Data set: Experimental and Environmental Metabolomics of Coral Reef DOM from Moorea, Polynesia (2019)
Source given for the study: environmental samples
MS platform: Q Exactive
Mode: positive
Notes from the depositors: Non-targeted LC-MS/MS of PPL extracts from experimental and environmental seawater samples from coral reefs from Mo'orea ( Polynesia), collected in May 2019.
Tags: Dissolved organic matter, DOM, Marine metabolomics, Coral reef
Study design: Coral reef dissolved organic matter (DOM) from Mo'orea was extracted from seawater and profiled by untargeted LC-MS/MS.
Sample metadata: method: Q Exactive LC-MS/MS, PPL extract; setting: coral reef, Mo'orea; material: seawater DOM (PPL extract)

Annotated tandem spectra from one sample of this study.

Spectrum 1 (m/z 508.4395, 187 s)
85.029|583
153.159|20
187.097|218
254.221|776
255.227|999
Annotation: No confident match or formula.

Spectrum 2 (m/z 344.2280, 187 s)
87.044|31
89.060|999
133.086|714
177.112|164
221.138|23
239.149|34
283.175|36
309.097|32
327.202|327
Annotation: heptaethylene glycol, OCCOCCOCCOCCOCCOCCOCCO; C14H30O8, [M+NH4]+. No standard was run. (p = 0.96).
Ranked candidates for C14H30O8 [M+NH4]+: 0.96 heptaethylene glycol, OCCOCCOCCOCCOCCOCCOCCO; 0.04 none of these
Peak assignments: 89.060: C4H9O2+ (*CCOCCO); 133.086: C6H13O3+ (*CCOCCOCCO); 177.112: C8H17O4+ (*CCOCCOCCOCCO); 327.202: C14H31O8+ (NH3 lost)

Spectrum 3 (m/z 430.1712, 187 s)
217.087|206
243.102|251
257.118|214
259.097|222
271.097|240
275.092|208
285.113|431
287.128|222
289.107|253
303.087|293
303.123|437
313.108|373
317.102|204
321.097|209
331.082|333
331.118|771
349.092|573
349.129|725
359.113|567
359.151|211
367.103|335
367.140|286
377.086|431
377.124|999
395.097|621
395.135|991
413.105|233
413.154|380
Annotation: Ion C19H28NO10+, likely [M+NH4]+ of C19H24O10; structure open. (p = 0.99).
Peak assignments: 217.087: C13H13O3+; 257.118: C16H17O3+; 271.097: C16H15O4+; 285.113: C17H17O4+; 287.128: C17H19O4+; 289.107: C16H17O5+; 303.087: C16H15O6+; 303.123: C17H19O5+; 313.108: C18H17O5+; 317.102: C17H17O6+; 321.097: C16H17O7+; 331.082: C17H15O7+ (C2H13NO3 lost); 331.118: C18H19O6+ (CH9NO4 lost); 349.092: C17H17O8+ (C2H11NO2 lost); 349.129: C18H21O7+ (CH7NO3 lost); 359.113: C19H19O7+ (H9NO3 lost); 367.103: C17H19O9+ (C2H9NO lost); 367.140: C18H23O8+ (CH5NO2 lost); 377.124: C19H21O8+ (2 H2O + NH3 lost); 395.135: C19H23O9+ (H2O + NH3 lost)

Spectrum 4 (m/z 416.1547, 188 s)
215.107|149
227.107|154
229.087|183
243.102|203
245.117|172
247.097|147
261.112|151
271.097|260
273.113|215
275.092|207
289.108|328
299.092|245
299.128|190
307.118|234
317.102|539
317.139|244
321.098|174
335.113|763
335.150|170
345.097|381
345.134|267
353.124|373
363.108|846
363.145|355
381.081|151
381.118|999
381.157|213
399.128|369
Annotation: Ion C18H26NO10+, likely [M+NH4]+ of C18H22O10; structure open. (p = 0.99).
Peak assignments: 215.107: C14H15O2+; 227.107: C15H15O2+; 243.102: C15H15O3+; 245.117: C15H17O3+; 247.097: C14H15O4+; 261.112: C15H17O4+; 271.097: C16H15O4+; 273.113: C16H17O4+; 275.092: C15H15O5+; 289.108: C16H17O5+; 299.092: C17H15O5+; 307.118: C16H19O6+; 317.102: C17H17O6+ (CH9NO4 lost); 321.098: C16H17O7+ (C2H9NO3 lost); 335.113: C17H19O7+ (CH7NO3 lost); 345.097: C18H17O7+ (H9NO3 lost); 353.124: C17H21O8+ (CH5NO2 lost); 363.108: C18H19O8+ (2 H2O + NH3 lost); 381.118: C18H21O9+ (H2O + NH3 lost); 399.128: C18H23O10+ (NH3 lost)

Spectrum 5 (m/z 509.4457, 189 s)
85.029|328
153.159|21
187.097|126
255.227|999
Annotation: No confident match or formula.

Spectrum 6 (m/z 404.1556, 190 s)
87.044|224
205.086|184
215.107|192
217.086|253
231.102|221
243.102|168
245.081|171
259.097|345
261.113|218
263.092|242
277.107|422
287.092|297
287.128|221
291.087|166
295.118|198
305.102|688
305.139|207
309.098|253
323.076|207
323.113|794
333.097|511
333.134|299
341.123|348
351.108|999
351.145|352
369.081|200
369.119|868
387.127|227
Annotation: Ion C17H26NO10+, likely [M+NH4]+ of C17H22O10; structure open. (p = 0.99).
Peak assignments: 87.044: C4H7O2+; 205.086: C12H13O3+; 215.107: C14H15O2+; 217.086: C13H13O3+; 231.102: C14H15O3+; 243.102: C15H15O3+; 245.081: C14H13O4+; 259.097: C15H15O4+; 261.113: C15H17O4+; 263.092: C14H15O5+; 277.107: C15H17O5+; 287.092: C16H15O5+; 291.087: C15H15O6+; 295.118: C15H19O6+; 305.102: C16H17O6+ (CH9NO4 lost); 309.098: C15H17O7+ (C2H9NO3 lost); 323.076: C15H15O8+ (C2H11NO2 lost); 323.113: C16H19O7+ (CH7NO3 lost); 333.097: C17H17O7+ (H9NO3 lost); 341.123: C16H21O8+ (CH5NO2 lost); 351.108: C17H19O8+ (2 H2O + NH3 lost); 369.119: C17H21O9+ (H2O + NH3 lost)

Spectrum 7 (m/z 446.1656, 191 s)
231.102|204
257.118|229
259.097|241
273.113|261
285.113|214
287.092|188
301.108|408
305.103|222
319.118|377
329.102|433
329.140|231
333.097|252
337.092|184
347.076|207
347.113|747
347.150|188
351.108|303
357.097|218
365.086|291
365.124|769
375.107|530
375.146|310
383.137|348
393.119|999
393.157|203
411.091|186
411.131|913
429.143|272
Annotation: Ion C19H28NO11+, likely [M+NH4]+ of C19H24O11; structure open. (p = 0.98).
Peak assignments: 231.102: C14H15O3+; 257.118: C16H17O3+; 273.113: C16H17O4+; 285.113: C17H17O4+; 287.092: C16H15O5+; 301.108: C17H17O5+; 305.103: C16H17O6+; 319.118: C17H19O6+; 329.102: C18H17O6+; 333.097: C17H17O7+; 337.092: C16H17O8+; 347.076: C17H15O8+ (C2H13NO3 lost); 347.113: C18H19O7+ (CH9NO4 lost); 351.108: C17H19O8+ (C2H9NO3 lost); 357.097: C19H17O7+ (H11NO4 lost); 365.086: C17H17O9+ (C2H11NO2 lost); 365.124: C18H21O8+ (CH7NO3 lost); 375.107: C19H19O8+ (H9NO3 lost); 393.119: C19H21O9+ (2 H2O + NH3 lost)

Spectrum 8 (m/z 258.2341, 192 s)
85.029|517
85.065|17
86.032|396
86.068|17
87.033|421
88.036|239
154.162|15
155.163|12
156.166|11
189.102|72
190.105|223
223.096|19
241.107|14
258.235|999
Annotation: Not annotated.

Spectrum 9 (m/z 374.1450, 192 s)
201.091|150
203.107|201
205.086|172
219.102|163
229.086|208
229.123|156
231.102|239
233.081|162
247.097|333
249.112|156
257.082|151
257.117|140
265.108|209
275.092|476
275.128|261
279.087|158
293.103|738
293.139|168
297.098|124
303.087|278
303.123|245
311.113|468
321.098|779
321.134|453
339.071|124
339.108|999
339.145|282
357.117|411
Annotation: Ion C16H24NO9+, likely [M+NH4]+ of C16H20O9; structure open. (p = 0.99).
Peak assignments: 201.091: C13H13O2+; 203.107: C13H15O2+; 205.086: C12H13O3+; 219.102: C13H15O3+; 229.086: C14H13O3+; 229.123: C15H17O2+; 231.102: C14H15O3+; 233.081: C13H13O4+; 247.097: C14H15O4+; 249.112: C14H17O4+; 257.082: C15H13O4+; 265.108: C14H17O5+; 275.092: C15H15O5+ (CH9NO4 lost); 279.087: C14H15O6+ (C2H9NO3 lost); 293.103: C15H17O6+ (CH7NO3 lost); 297.098: C14H17O7+ (C2H7NO2 lost); 303.087: C16H15O6+ (H9NO3 lost); 311.113: C15H19O7+ (CH5NO2 lost); 321.098: C16H17O7+ (2 H2O + NH3 lost); 339.108: C16H19O8+ (H2O + NH3 lost); 357.117: C16H21O9+ (NH3 lost)

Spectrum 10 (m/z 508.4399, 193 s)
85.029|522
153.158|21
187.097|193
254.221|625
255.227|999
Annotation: No confident match or formula.

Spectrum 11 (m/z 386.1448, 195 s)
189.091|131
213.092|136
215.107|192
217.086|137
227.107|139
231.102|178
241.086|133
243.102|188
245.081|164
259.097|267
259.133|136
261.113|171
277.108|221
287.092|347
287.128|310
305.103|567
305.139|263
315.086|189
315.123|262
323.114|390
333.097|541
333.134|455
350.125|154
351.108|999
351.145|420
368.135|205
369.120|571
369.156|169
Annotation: The ion is C17H24NO9+. (p = 1.00).
Peak assignments: 189.091: C12H13O2+; 213.092: C14H13O2+; 215.107: C14H15O2+; 217.086: C13H13O3+; 227.107: C15H15O2+; 231.102: C14H15O3+; 241.086: C15H13O3+; 243.102: C15H15O3+; 245.081: C14H13O4+; 259.097: C15H15O4+; 259.133: C16H19O3+; 261.113: C15H17O4+; 277.108: C15H17O5+; 287.092: C16H15O5+ (CH9NO4 lost); 305.103: C16H17O6+ (CH7NO3 lost); 315.086: C17H15O6+ (H9NO3 lost); 323.114: C16H19O7+ (CH5NO2 lost); 333.097: C17H17O7+ (2 H2O + NH3 lost); 351.108: C17H19O8+ (H2O + NH3 lost); 368.135: C17H22NO8+ (H2O lost); 369.120: C17H21O9+ (NH3 lost)

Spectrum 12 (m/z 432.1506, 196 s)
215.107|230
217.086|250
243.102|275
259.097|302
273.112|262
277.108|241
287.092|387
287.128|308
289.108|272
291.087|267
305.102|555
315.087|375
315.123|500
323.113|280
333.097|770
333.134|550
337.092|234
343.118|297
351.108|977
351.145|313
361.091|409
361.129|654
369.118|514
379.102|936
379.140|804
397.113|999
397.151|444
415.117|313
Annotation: Ion C18H26NO11+, likely [M+NH4]+ of C18H22O11; structure open. (p = 0.91).
Peak assignments: 215.107: C14H15O2+; 217.086: C13H13O3+; 243.102: C15H15O3+; 259.097: C15H15O4+; 273.112: C16H17O4+; 277.108: C15H17O5+; 287.092: C16H15O5+; 287.128: C17H19O4+; 289.108: C16H17O5+; 291.087: C15H15O6+; 305.102: C16H17O6+; 315.087: C17H15O6+; 323.113: C16H19O7+; 333.097: C17H17O7+ (CH9NO4 lost); 337.092: C16H17O8+ (C2H9NO3 lost); 351.108: C17H19O8+ (CH7NO3 lost); 361.091: C18H17O8+ (H9NO3 lost); 369.118: C17H21O9+ (CH5NO2 lost); 379.102: C18H19O9+ (2 H2O + NH3 lost); 397.113: C18H21O10+ (H2O + NH3 lost)
